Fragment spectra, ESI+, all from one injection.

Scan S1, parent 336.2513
84.9596 | 1 / 105.0699 | 8 = C8H9+ / 106.0734 | 2 / 209.1331 | 1 / 277.1781 | 2 / 286.2157 | 5 = C19H28NO+ (CH6O2 lost) / 304.2262 | 3 = C19H30NO2+ (CH4O lost) / 318.2424 | 30 = C20H32NO2+ (H2O lost) / 319.2465 | 3 / 336.2520 | 100 = C20H34NO3+ (precursor)
Annotation: C20H34NO3+; most likely C20H33NO3 as [M+H]+. No structure assigned. (p = 0.91). Observed at 295 s.

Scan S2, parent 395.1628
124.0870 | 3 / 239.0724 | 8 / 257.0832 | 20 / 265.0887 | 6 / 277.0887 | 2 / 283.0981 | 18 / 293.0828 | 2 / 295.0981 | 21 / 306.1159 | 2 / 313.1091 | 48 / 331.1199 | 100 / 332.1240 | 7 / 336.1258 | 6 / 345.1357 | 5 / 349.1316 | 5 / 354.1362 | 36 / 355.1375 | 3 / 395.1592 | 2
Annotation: Not annotated. Observed at 316 s.

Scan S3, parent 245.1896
55.0546 | 7 = C4H7+ (C13H18O lost) / 57.0703 | 9 = C4H9+ (C13H16O lost) / 69.0702 | 16 = C5H9+ (C12H16O lost) / 81.0701 | 16 = C6H9+ (C11H16O lost) / 91.0545 | 10 = C7H7+ (C10H18O lost) / 93.0699 | 7 = C7H9+ (C10H16O lost) / 95.0855 | 23 = C7H11+ (C10H14O lost) / 105.0699 | 38 = C8H9+ (C9H16O lost) / 107.0857 | 6 = C8H11+ (C9H14O lost) / 109.1010 | 9 = C8H13+ (C9H12O lost) / 117.0699 | 7 = C9H9+ (C8H16O lost) / 119.0856 | 23 = C9H11+ (C8H14O lost) / 121.1013 | 17 = C9H13+ (C8H12O lost) / 131.0856 | 10 = C10H11+ (C7H14O lost) / 133.1012 | 26 = C10H13+ (C7H12O lost) / 143.0854 | 6 = C11H11+ (C6H14O lost) / 147.0804 | 9 = C10H11O+ (C7H14 lost) / 147.1168 | 24 = C11H15+ (C6H10O lost) / 157.1017 | 8 = C12H13+ (C5H12O lost) / 161.0964 | 6 = C11H13O+ (C6H12 lost) / 161.1328 | 38 = C12H17+ (C5H8O lost) / 163.1483 | 7 = C12H19+ (C5H6O lost) / 171.1166 | 8 = C13H15+ (C4H10O lost) / 175.1479 | 19 = C13H19+ (C4H6O lost) / 185.1317 | 6 = C14H17+ (C3H8O lost) / 201.1637 | 16 = C15H21+ (C2H4O lost) / 227.1786 | 8 = C17H23+ (H2O lost) / 245.1902 | 100 = C17H25O+ (precursor)
Annotation: Composition C17H25O+; not identified further. (p = 1.00). Observed at 349 s.

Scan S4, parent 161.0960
56.9653 | 1 / 60.9581 | 3 / 72.0810 | 3 / 78.9307 | 3 / 79.0543 | 1 / 81.0700 | 3 = C6H9+ (C5H4O lost) / 84.9597 | 4 / 91.0542 | 17 = C7H7+ (C4H6O lost) / 93.0701 | 1 / 105.0333 | 4 = C7H5O+ (C4H8 lost) / 105.0699 | 27 = C8H9+ (C3H4O lost) / 114.9714 | 1 / 117.0695 | 1 / 119.0855 | 18 = C9H11+ (C2H2O lost) / 119.9570 | 10 / 128.0623 | 6 = C10H8+• / 132.0888 | 3 / 133.1010 | 11 = C10H13+ (CO lost) / 137.9681 | 1 / 137.9865 | 3 / 138.0339 | 4 / 143.0854 | 39 = C11H11+ (H2O lost) / 144.0886 | 2 / 161.0960 | 100 = C11H13O+ (precursor)
Annotation: Composition C11H13O+; not identified further. (p = 1.00). Observed at 285 s.

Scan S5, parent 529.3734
57.0704 | 22 = C4H9+ / 59.0496 | 3 / 71.0858 | 43 = C5H11+ / 85.1013 | 23 = C6H13+ / 87.0441 | 10 = C4H7O2+ / 89.0597 | 100 / 90.0632 | 3 / 91.0543 | 3 / 93.0699 | 5 = C7H9+ / 119.0492 | 2 / 121.0648 | 38 = C8H9O+ / 130.0859 | 3 / 131.0702 | 3 / 133.0859 | 49 / 147.0805 | 9 = C10H11O+ / 149.0962 | 4 = C10H13O+ / 165.0909 | 19 = C10H13O2+ / 177.1123 | 7 / 209.1163 | 7 = C12H17O3+ / 247.2055 | 20 = C17H27O+ / 291.2316 | 19 = C19H31O2+ / 447.3480 | 3
Annotation: C29H53O8+; most likely C29H52O8 as [M+H]+. No structure assigned. (p = 0.98). Observed at 415 s.
Ranked candidates for C29H52O8 [M+H]+: CCCCCCCCCc1ccc(OCCOCCOCCOCCOCCOCCOCCO)cc1 43%; CCCCCCC(C)(C)c1ccc(OCCOCCOCCOCCOCCOCCOCCO)cc1 5%; CCCCCCCCCc1ccccc1OCCOCCOCCOCCOCCOCCOCCO 3%; not listed 49%

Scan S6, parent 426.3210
81.0700 | 3 = C6H9+ / 105.0699 | 3 = C8H9+ / 107.0856 | 3 = C8H11+ / 145.1008 | 3 = C11H13+ / 147.1167 | 4 = C11H15+ / 159.1169 | 6 = C12H15+ / 161.1322 | 3 = C12H17+ / 185.1322 | 3 = C14H17+ / 199.1479 | 4 = C15H19+ / 209.1321 | 2 = C16H17+ / 213.1634 | 9 = C16H21+ / 227.1431 | 4 = C16H19O+ (C8H25NO4 lost) / 227.1799 | 4 = C17H23+ (C7H21NO5 lost) / 245.1531 | 5 / 319.2408 | 4 / 337.2520 | 6 = C24H33O+ (H11NO4 lost) / 355.2630 | 100 = C24H35O2+ (H9NO3 lost) / 356.2656 | 12 / 373.2734 | 30 = C24H37O3+ (2 H2O + NH3 lost) / 374.2771 | 3 / 426.3173 | 3 = C24H44NO5+ (precursor)
Annotation: cholic acid, C24H40O5, [M+NH4]+, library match (level 2). SMILES CC(CCC(=O)O)C1CCC2C3C(O)CC4CC(O)CCC4(C)C3CC(O)C12C. Observed at 298 s.

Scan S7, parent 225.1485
55.0547 | 7 = C4H7+ (C9H14O3 lost) / 57.0702 | 5 = C4H9+ (C9H12O3 lost) / 67.0545 | 4 = C5H7+ (C8H14O3 lost) / 69.0703 | 5 = C5H9+ (C8H12O3 lost) / 81.0701 | 9 = C6H9+ (C7H12O3 lost) / 83.0856 | 8 = C6H11+ (C7H10O3 lost) / 93.0698 | 4 = C7H9+ (C6H12O3 lost) / 95.0856 | 12 = C7H11+ (C6H10O3 lost) / 97.1012 | 6 = C7H13+ (C6H8O3 lost) / 99.0438 | 3 = C5H7O2+ (C8H14O lost) / 105.0697 | 5 = C8H9+ (C5H12O3 lost) / 107.0858 | 4 = C8H11+ (C5H10O3 lost) / 109.1011 | 7 = C8H13+ (C5H8O3 lost) / 119.0856 | 6 = C9H11+ (C4H10O3 lost) / 121.1012 | 3 = C9H13+ (C4H8O3 lost) / 123.0803 | 3 = C8H11O+ (C5H10O2 lost) / 133.1010 | 4 = C10H13+ (C3H8O3 lost) / 147.1169 | 5 = C11H15+ (C2H6O3 lost) / 156.9747 | 3 / 161.1325 | 17 = C12H17+ (CH2O2 + H2O lost) / 165.0909 | 3 = C10H13O2+ (C3H8O lost) / 165.1271 | 3 = C11H17O+ (C2H4O2 lost) / 179.1431 | 21 = C12H19O+ (CH2O2 lost) / 189.1273 | 4 = C13H17O+ (2 H2O lost) / 197.1536 | 7 = C12H21O2+ (CO lost) / 201.9735 | 3 / 207.1379 | 18 = C13H19O2+ (H2O lost) / 225.1485 | 100 = C13H21O3+ (precursor)
Annotation: Composition C13H21O3+; not identified further. (p = 1.00). Observed at 287 s.

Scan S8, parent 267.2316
55.0547 | 15 = C4H7+ / 57.0704 | 13 = C4H9+ / 67.0546 | 32 = C5H7+ / 69.0701 | 25 = C5H9+ (C12H22O2 lost) / 71.0495 | 19 = C4H7O+ (C13H24O lost) / 71.0858 | 30 = C5H11+ (C12H20O2 lost) / 81.0700 | 63 = C6H9+ (C11H22O2 lost) / 83.0856 | 41 = C6H11+ (C11H20O2 lost) / 85.0648 | 15 = C5H9O+ (C12H22O lost) / 93.0699 | 27 = C7H9+ (C10H22O2 lost) / 95.0855 | 100 = C7H11+ (C10H20O2 lost) / 97.1011 | 16 = C7H13+ (C10H18O2 lost) / 99.0804 | 32 = C6H11O+ (C11H20O lost) / 107.0855 | 18 = C8H11+ (C9H20O2 lost) / 109.1012 | 64 = C8H13+ (C9H18O2 lost) / 113.0959 | 25 = C7H13O+ (C10H18O lost) / 119.0492 | 13 / 119.0857 | 21 = C9H11+ (C8H20O2 lost) / 121.1012 | 23 = C9H13+ (C8H18O2 lost) / 123.1169 | 18 = C9H15+ (C8H16O2 lost) / 133.1010 | 21 = C10H13+ (C7H18O2 lost) / 135.1167 | 28 = C10H15+ (C7H16O2 lost) / 149.1322 | 22 = C11H17+ (C6H14O2 lost) / 175.1483 | 13 / 221.1898 | 30 / 229.1800 | 18 / 249.1850 | 17 / 267.2316 | 30 = C17H31O2+ (precursor)
Annotation: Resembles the [M+H]+ spectrum of FA 18:1 (m/z 283.2632); the precursor differs by -CH4. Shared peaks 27, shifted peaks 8. So [M+H]+ of C17H30O2. Treat the relationship as a lead only. Observed at 328 s.

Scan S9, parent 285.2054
67.0547 | 33 = C5H7+ / 69.0703 | 45 = C5H9+ / 79.0544 | 28 = C6H7+ / 81.0700 | 54 = C6H9+ / 83.0854 | 39 = C6H11+ / 91.0542 | 17 = C7H7+ (C9H22O4 lost) / 93.0698 | 63 = C7H9+ (C9H20O4 lost) / 95.0852 | 51 = C7H11+ (C9H18O4 lost) / 97.0645 | 18 = C6H9O+ (C10H20O3 lost) / 97.1012 | 30 = C7H13+ (C9H16O4 lost) / 105.0699 | 19 = C8H9+ (C8H20O4 lost) / 107.0856 | 44 = C8H11+ (C8H18O4 lost) / 109.1010 | 27 = C8H13+ (C8H16O4 lost) / 119.0852 | 32 = C9H11+ (C7H18O4 lost) / 121.1009 | 74 = C9H13+ (C7H16O4 lost) / 123.1165 | 21 = C9H15+ (C7H14O4 lost) / 131.0854 | 30 / 133.1009 | 46 = C10H13+ (C6H16O4 lost) / 135.1161 | 36 = C10H15+ (C6H14O4 lost) / 137.0959 | 23 = C9H13O+ (C7H16O3 lost) / 147.1169 | 65 = C11H15+ (C5H14O4 lost) / 151.1118 | 25 = C10H15O+ (C6H14O3 lost) / 203.1795 | 46 = C15H23+ (CH6O4 lost) / 213.1631 | 38 / 221.1898 | 36 = C15H25O+ (CH2O2 + H2O lost) / 249.1845 | 100 = C16H25O2+ (2 H2O lost) / 268.2266 | 36 / 285.2055 | 100 = C16H29O4+ (precursor)
Annotation: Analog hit: Nephrosteranic acid | CCCCCCCCCCCC1OC(=O)C(C)C1C(=O)O | [M+H]+ | delta -14.0157 | -CH2. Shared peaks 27, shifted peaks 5. Formula C16H28O4, [M+H]+. Treat the relationship as a lead only. Observed at 286 s.

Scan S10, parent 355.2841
55.0547 | 29 = C4H7+ / 57.0339 | 13 = C3H5O+ / 57.0703 | 47 = C4H9+ / 67.0545 | 30 = C5H7+ / 69.0701 | 94 = C5H9+ / 71.0494 | 16 = C4H7O+ / 71.0858 | 45 = C5H11+ / 81.0700 | 68 = C6H9+ / 83.0856 | 95 = C6H11+ / 85.1012 | 25 = C6H13+ / 93.0700 | 14 = C7H9+ / 95.0855 | 79 = C7H11+ / 97.1011 | 100 = C7H13+ / 99.0804 | 12 = C6H11O+ / 107.0854 | 15 = C8H11+ / 109.1011 | 45 = C8H13+ / 111.1167 | 50 = C8H15+ / 121.1011 | 21 = C9H13+ / 123.1167 | 22 = C9H15+ / 125.1324 | 16 = C9H17+ / 133.1011 | 17 = C10H13+ / 135.1166 | 20 = C10H15+ / 147.1168 | 14 = C11H15+ / 161.1325 | 13 = C12H17+ (C9H22O4 lost) / 175.1482 | 13 = C13H19+ (C8H20O4 lost) / 299.2570 | 15 = C18H35O3+ (C3H4O lost) / 319.2987 | 15 / 355.2838 | 27 = C21H39O4+ (precursor)
Annotation: C21H39O4+; most likely C21H38O4 as [M+H]+. No structure assigned. Likely class: Fatty Acyls. (p = 0.92). Observed at 395 s.

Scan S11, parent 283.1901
55.0548 | 11 = C4H7+ / 57.0703 | 10 = C4H9+ / 67.0546 | 12 = C5H7+ / 69.0702 | 10 = C5H9+ / 81.0700 | 20 = C6H9+ / 83.0492 | 10 = C5H7O+ / 83.0854 | 18 = C6H11+ / 89.0598 | 10 / 93.0699 | 13 = C7H9+ (C9H18O4 lost) / 95.0855 | 24 = C7H11+ (C9H16O4 lost) / 97.0649 | 12 = C6H9O+ (C10H18O3 lost) / 97.1012 | 5 = C7H13+ (C9H14O4 lost) / 107.0856 | 13 = C8H11+ (C8H16O4 lost) / 109.1010 | 16 = C8H13+ (C8H14O4 lost) / 111.0438 | 9 = C6H7O2+ (C10H20O2 lost) / 113.0597 | 15 = C6H9O2+ (C10H18O2 lost) / 119.0491 | 100 = C8H7O+ (C8H20O3 lost) / 121.1012 | 19 = C9H13+ (C7H14O4 lost) / 125.0595 | 19 = C7H9O2+ (C9H18O2 lost) / 133.1013 | 5 = C10H13+ (C6H14O4 lost) / 135.1168 | 20 = C10H15+ (C6H12O4 lost) / 145.1012 | 11 = C11H13+ (C5H14O4 lost) / 179.1433 | 5 = C12H19O+ (C4H8O3 lost) / 195.1743 | 42 = C13H23O+ (C3H4O3 lost) / 209.1906 | 5 = C14H25O+ (C2H2O3 lost) / 237.1846 | 6 = C15H25O2+ (CH2O2 lost) / 265.1792 | 53 = C16H25O3+ (H2O lost) / 283.1872 | 25 = C16H27O4+ (precursor)
Annotation: Composition C16H27O4+; not identified further. (p = 0.95). Observed at 289 s.

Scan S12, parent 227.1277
55.0547 | 46 = C4H7+ (C8H12O4 lost) / 57.0704 | 46 = C4H9+ (C8H10O4 lost) / 67.0546 | 33 = C5H7+ (C7H12O4 lost) / 69.0701 | 74 = C5H9+ (C7H10O4 lost) / 79.0544 | 31 = C6H7+ (C6H12O4 lost) / 81.0700 | 88 = C6H9+ (C6H10O4 lost) / 83.0857 | 81 = C6H11+ (C6H8O4 lost) / 84.9598 | 30 / 85.0648 | 26 = C5H9O+ (C7H10O3 lost) / 93.0697 | 58 = C7H9+ (C5H10O4 lost) / 95.0856 | 100 = C7H11+ (C5H8O4 lost) / 97.0648 | 36 = C6H9O+ (C6H10O3 lost) / 97.1011 | 42 = C7H13+ (C5H6O4 lost) / 107.0854 | 86 = C8H11+ (C4H8O4 lost) / 109.1013 | 31 = C8H13+ (C4H6O4 lost) / 111.0806 | 26 = C7H11O+ (C5H8O3 lost) / 121.1012 | 59 = C9H13+ (C3H6O4 lost) / 125.0963 | 22 = C8H13O+ (C4H6O3 lost) / 131.0856 | 20 = C10H11+ (C2H8O4 lost) / 135.1168 | 67 = C10H15+ (C2H4O4 lost) / 145.1015 | 41 / 163.0030 | 20 / 163.1116 | 74 = C11H15O+ (CH2O2 + H2O lost) / 163.1479 | 37 / 173.1326 | 22 / 181.1222 | 11 = C11H17O2+ (CH2O2 lost) / 191.1797 | 10 / 227.1276 | 70 = C12H19O4+ (precursor)
Annotation: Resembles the [M+H-H2O]+ spectrum of Dodecanedioic acid (O=C(O)CCCCCCCCCCC(=O)O, m/z 213.1485); the precursor differs by +O -H2. (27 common, 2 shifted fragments) That gives C12H19O4+. Most simply CH2 oxidized to a carbonyl, position undetermined. Treat the relationship as a lead only. Observed at 292 s.

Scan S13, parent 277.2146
55.0546 | 6 = C4H7+ / 67.0546 | 11 = C5H7+ / 69.0702 | 7 = C5H9+ / 79.0543 | 9 = C6H7+ (C12H22O2 lost) / 81.0700 | 17 = C6H9+ (C12H20O2 lost) / 83.0856 | 9 = C6H11+ (C12H18O2 lost) / 91.0542 | 15 = C7H7+ (C11H22O2 lost) / 93.0698 | 21 = C7H9+ (C11H20O2 lost) / 95.0856 | 13 = C7H11+ (C11H18O2 lost) / 105.0699 | 12 = C8H9+ (C10H20O2 lost) / 107.0855 | 13 = C8H11+ (C10H18O2 lost) / 109.1009 | 6 = C8H13+ (C10H16O2 lost) / 117.0697 | 8 = C9H9+ (C9H20O2 lost) / 119.0858 | 9 = C9H11+ (C9H18O2 lost) / 121.1011 | 14 = C9H13+ (C9H16O2 lost) / 131.0856 | 12 = C10H11+ (C8H18O2 lost) / 133.1012 | 9 = C10H13+ (C8H16O2 lost) / 135.1169 | 10 = C10H15+ (C8H14O2 lost) / 147.1167 | 14 = C11H15+ (C7H14O2 lost) / 149.1328 | 8 = C11H17+ (C7H12O2 lost) / 161.1326 | 12 = C12H17+ (C6H12O2 lost) / 171.1163 | 6 / 185.1327 | 5 / 213.0799 | 11 / 241.1942 | 10 = C18H25+ (2 H2O lost) / 249.2215 | 8 / 259.2056 | 8 = C18H27O+ (H2O lost) / 277.2137 | 100 = C18H29O2+ (precursor)
Annotation: FA 18:4, C18H28O2, [M+H]+ (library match). Observed at 400 s.

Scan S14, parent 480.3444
55.0547 | 3 / 60.0812 | 8 = C3H10N+ / 62.0605 | 9 = C2H8NO+ / 69.0337 | 3 / 69.0702 | 6 = C5H9+ / 81.0700 | 5 = C6H9+ / 83.0855 | 5 = C6H11+ / 86.0965 | 44 = C5H12N+ / 95.0856 | 4 = C7H11+ / 97.1010 | 2 / 104.1069 | 100 = C5H14NO+ / 109.1015 | 3 / 124.9997 | 32 = C2H6O4P+ / 129.0546 | 3 / 181.0257 | 20 = C5H10O5P+ / 184.0731 | 37 = C5H15NO4P+ / 240.0994 | 12 = C8H19NO5P+ / 339.2894 | 31 = C21H39O3+ (C3H12NO3P lost) / 340.2935 | 5 / 439.1959 | 2 / 480.3454 | 67 = C24H51NO6P+ (precursor)
Annotation: C24H51NO6P+; most likely C24H50NO6P as [M+H]+. No structure assigned. (p = 0.92). Observed at 387 s.

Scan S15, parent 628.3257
59.0495 | 5 = C3H7O+ / 67.0545 | 6 = C5H7+ / 76.0217 | 46 = C2H6NS+ / 81.0701 | 14 = C6H9+ / 84.0448 | 4 / 87.0441 | 4 / 89.0598 | 7 = C4H9O2+ / 93.0699 | 15 = C7H9+ / 95.0856 | 5 = C7H11+ / 105.0697 | 7 = C8H9+ / 116.0163 | 6 = C4H6NOS+ / 121.1012 | 12 = C9H13+ / 130.0494 | 6 = C5H8NO3+ / 131.0860 | 5 = C10H11+ / 135.1172 | 4 / 142.0323 | 5 = C6H8NOS+ / 144.0116 | 8 = C5H6NO2S+ / 145.1008 | 3 / 162.0218 | 57 = C5H8NO3S+ / 169.1005 | 3 / 176.0823 | 4 / 179.0484 | 100 / 183.1160 | 5 = C14H15+ / 233.0591 | 16 / 233.1538 | 5 = C15H21O2+ / 303.2303 | 5 / 308.0899 | 34 = C10H18N3O6S+ / 376.3801 | 3
Annotation: C30H50N3O9S+; most likely C30H49N3O9S as [M+H]+. No structure assigned. (p = 0.83). Observed at 288 s.
Ranked candidates for C30H49N3O9S [M+H]+: Leukotriene C3, CCCCCCCCC=CC=CC=CC(SCC(NC(=O)CCC(N)C(=O)O)C(=O)NCC(=O)O)C(O)CCCC(=O)O 21%; not listed 79%

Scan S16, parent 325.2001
57.0704 | 4 = C4H9+ / 66.9881 | 3 / 67.0546 | 8 = C5H7+ / 71.0859 | 5 = C5H11+ / 81.0699 | 14 = C6H9+ / 84.9598 | 7 / 93.0698 | 6 = C7H9+ / 95.0856 | 14 = C7H11+ / 99.0803 | 4 = C6H11O+ / 107.0855 | 5 = C8H11+ / 109.0646 | 4 = C7H9O+ / 109.1015 | 7 = C8H13+ / 119.0856 | 3 = C9H11+ / 131.0851 | 4 = C10H11+ (C8H18O5 lost) / 133.1016 | 4 = C10H13+ (C8H16O5 lost) / 135.1165 | 5 = C10H15+ (C8H14O5 lost) / 143.0706 | 4 = C7H11O3+ (C11H18O2 lost) / 145.0654 | 4 = C10H9O+ (C8H20O4 lost) / 149.0599 | 4 = C9H9O2+ (C9H20O3 lost) / 151.1116 | 18 = C10H15O+ (C8H14O4 lost) / 183.1386 | 13 = C11H19O2+ (C7H10O3 lost) / 191.1064 | 5 = C12H15O2+ (C6H14O3 lost) / 229.0932 | 4 / 265.1795 | 25 = C16H25O3+ (C2H4O2 lost) / 307.1901 | 17 = C18H27O4+ (H2O lost) / 314.3108 | 3 / 325.1990 | 100 = C18H29O5+ (precursor)
Annotation: Tentative composition C18H29O5+. (p = 0.67). Observed at 298 s.

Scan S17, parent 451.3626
57.0704 | 28 = C4H9+ / 69.0703 | 4 / 71.0858 | 29 = C5H11+ / 73.0650 | 5 = C4H9O+ / 85.1013 | 20 = C6H13+ / 89.0597 | 100 / 97.1010 | 4 / 130.0859 | 4 / 133.0859 | 38 / 177.1124 | 6
Annotation: Composition C24H51O7+; not identified further. (p = 1.00). Observed at 400 s.

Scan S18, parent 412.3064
60.0811 | 11 = C3H10N+ / 67.0545 | 7 = C5H7+ / 69.0702 | 11 = C5H9+ / 71.0860 | 5 = C5H11+ / 73.9056 | 4 / 81.0701 | 27 = C6H9+ / 83.0856 | 4 = C6H11+ / 85.0286 | 31 = C4H5O2+ / 93.0700 | 10 = C7H9+ / 95.0854 | 8 = C7H11+ / 107.0855 | 6 = C8H11+ / 109.1012 | 9 = C8H13+ / 121.1012 | 35 = C9H13+ / 123.1165 | 6 = C9H15+ / 135.1170 | 25 = C10H15+ / 144.1016 | 6 = C7H14NO2+ / 179.9419 | 4 / 191.1791 | 30 = C14H23+ / 192.1795 | 5 / 209.1905 | 7 = C14H25O+ / 377.4004 | 5 / 412.3069 | 100 = C23H42NO5+ (precursor)
Annotation: Lipid: CAR 16:2;O (C23H41NO5, [M+H]+). Observed at 338 s.

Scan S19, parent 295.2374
57.0703 | 7 = C4H9+ / 67.0545 | 7 = C5H7+ / 68.0497 | 8 = C4H6N+ / 69.0702 | 4 = C5H9+ / 70.0654 | 77 = C4H8N+ / 71.0857 | 10 = C5H11+ / 81.0700 | 10 = C6H9+ / 85.0646 | 5 = C5H9O+ / 93.0700 | 8 = C7H9+ / 95.0490 | 13 = C6H7O+ / 95.0854 | 12 = C7H11+ / 99.0439 | 6 = C5H7O2+ (C12H24N2 lost) / 99.0806 | 5 = C6H11O+ (C11H20N2O lost) / 107.0855 | 6 = C8H11+ (C9H20N2O2 lost) / 109.1011 | 7 = C8H13+ (C9H18N2O2 lost) / 116.0705 | 56 = C5H10NO2+ (C12H21N lost) / 121.1013 | 8 = C9H13+ (C8H18N2O2 lost) / 133.1009 | 5 = C10H13+ (C7H18N2O2 lost) / 135.1169 | 6 = C10H15+ (C7H16N2O2 lost) / 141.1271 | 4 = C9H17O+ (C8H14N2O lost) / 145.1011 | 4 = C11H13+ (C6H18N2O2 lost) / 151.1118 | 4 / 180.1745 | 100 = C12H22N+ (C5H9NO2 lost) / 232.2057 | 21 = C16H26N+ (CH5NO2 lost) / 260.2007 | 8 = C17H26NO+ (H2O + NH3 lost) / 277.2153 | 15 / 278.2121 | 5 = C17H28NO2+ (NH3 lost) / 295.2364 | 57 = C17H31N2O2+ (precursor)
Annotation: Tentative composition C17H31N2O2+. This ion alone may not settle the call. (p = 0.69). Observed at 297 s.

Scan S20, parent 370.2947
55.0548 | 3 = C4H7+ / 57.8954 | 3 / 60.0811 | 6 = C3H10N+ / 69.0705 | 3 = C5H9+ / 81.0700 | 11 = C6H9+ / 83.0855 | 3 = C6H11+ / 85.0284 | 100 = C4H5O2+ / 95.0852 | 13 = C7H11+ / 105.0700 | 3 / 107.0850 | 4 = C8H11+ / 109.1014 | 4 = C8H13+ / 111.1165 | 3 = C8H15+ / 170.0807 | 5 / 209.1897 | 4 = C14H25O+ (C7H15NO3 lost) / 268.2629 | 40 / 329.1186 | 6 / 370.2977 | 40 = C21H40NO4+ (precursor)
Annotation: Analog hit: CAR 18:2 | [M+H]+ | delta -54.0470 | -C4H6. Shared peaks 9, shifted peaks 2. Ion C21H40NO4+, neutral C21H39NO4. Treat the relationship as a lead only. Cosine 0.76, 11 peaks. Observed at 339 s.

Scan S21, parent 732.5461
57.0703 | 24 = C4H9+ / 59.0495 | 3 / 71.0858 | 25 = C5H11+ / 73.0649 | 8 = C4H9O+ / 85.1012 | 18 = C6H13+ / 87.0440 | 10 = C4H7O2+ / 89.0597 | 100 = C4H9O2+ / 90.0632 | 3 / 97.1012 | 3 / 99.1168 | 4 / 117.0908 | 11 = C6H13O2+ / 130.0860 | 4 / 131.0698 | 3 / 133.0858 | 52 = C6H13O3+ / 177.1119 | 15 = C8H17O4+ / 257.2476 | 4 / 447.3463 | 2
Annotation: C36H78NO13+; most likely C36H74O13 as [M+NH4]+. No structure assigned. (p = 0.91). Observed at 406 s.
Ranked candidates for C36H74O13 [M+NH4]+: CCCCCCCCCCCCOCCOCCOCCOCCOCCOCCOCCOCCOCCOCCOCCOCCO 46%; not listed 54%

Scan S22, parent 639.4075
57.0339 | 1 = C3H5O+ / 59.0495 | 6 = C3H7O+ / 63.9434 | 1 / 65.9251 | 1 / 68.9098 | 1 / 73.0287 | 3 = C3H5O2+ / 87.0442 | 3 = C4H7O2+ / 89.0597 | 13 = C4H9O2+ / 104.1069 | 6 / 111.0417 | 5 = C4H8NaO2+ / 127.0363 | 2 = C4H8NaO3+ / 133.0857 | 6 = C6H13O3+ / 155.0670 | 2 = C6H12NaO3+ / 171.0625 | 3 = C6H12NaO4+ / 179.9308 | 1 / 199.0947 | 5 = C8H16NaO4+ / 215.0891 | 1 = C8H16NaO5+ / 287.1482 | 2 = C14H23O6+ / 321.2101 | 2 / 339.2205 | 8 / 357.2321 | 6 / 380.2519 | 1 / 384.3322 | 1 / 387.1372 | 2 / 388.7615 | 1 / 443.4416 | 1 / 553.2975 | 2 = C27H46NaO10+ (C6H14 lost) / 639.4077 | 100 = C33H60NaO10+ (precursor)
Annotation: Nonoxynol-9, CCCCCCCCCc1ccc(OCCOCCOCCOCCOCCOCCOCCOCCOCCO)cc1 or a close isomer (C33H60O10, [M+Na]+). This ion alone may not settle the call. (p = 0.91). Observed at 414 s.

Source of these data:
Organism: Mus musculus
Instrument: Q Exactive
Preparation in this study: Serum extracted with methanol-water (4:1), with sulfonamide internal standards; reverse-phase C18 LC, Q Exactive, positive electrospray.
Treatment: control (no sleep deprivation)
Health: healthy
Material: serum
Extract: methanol-water (4:1)
Method: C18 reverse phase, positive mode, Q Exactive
Strain: C57BL/6N
Title: ONR Primary - plasma
